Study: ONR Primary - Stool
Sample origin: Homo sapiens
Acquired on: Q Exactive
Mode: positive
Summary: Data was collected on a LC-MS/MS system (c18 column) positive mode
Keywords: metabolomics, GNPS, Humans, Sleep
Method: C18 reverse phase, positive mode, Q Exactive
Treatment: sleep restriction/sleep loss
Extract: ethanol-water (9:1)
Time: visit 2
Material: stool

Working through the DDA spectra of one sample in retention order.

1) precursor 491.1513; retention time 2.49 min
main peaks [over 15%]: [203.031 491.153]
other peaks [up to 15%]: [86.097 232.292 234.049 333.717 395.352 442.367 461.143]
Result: Unknown.

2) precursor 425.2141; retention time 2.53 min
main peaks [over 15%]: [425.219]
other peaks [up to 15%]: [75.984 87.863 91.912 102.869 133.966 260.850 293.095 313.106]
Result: Unknown.

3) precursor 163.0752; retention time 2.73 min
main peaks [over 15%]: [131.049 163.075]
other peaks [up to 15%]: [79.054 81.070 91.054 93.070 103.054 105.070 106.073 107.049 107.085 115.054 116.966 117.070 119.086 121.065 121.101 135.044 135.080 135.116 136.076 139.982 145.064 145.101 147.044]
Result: Composition C10H11O2+; not identified further. Confidence 1.00.
Peaks: 163.075: precursor; 147.044: C9H7O2+ loss of CH4; 145.064: C10H9O+ loss of H2O; 135.080: C9H11O+ loss of CO; 135.044: C8H7O2+ loss of C2H4; 131.049: C9H7O+ loss of CH4O; 121.065: C8H9O+ loss of C2H2O; 119.086: C9H11+ loss of CO2; 117.070: C9H9+ loss of CH2O2; 115.054: C9H7+ loss of CH4O2; 107.085: C8H11+ loss of C2O2; 107.049: C7H7O+ loss of C3H4O; 105.070: C8H9+ loss of C2H2O2; 103.054: C8H7+ loss of C2H4O2; 93.070: C7H9+ loss of C3H2O2; 91.054: C7H7+ loss of C3H4O2; 81.070: C6H9+ loss of C4H2O2; 79.054: C6H7+ loss of C4H4O2
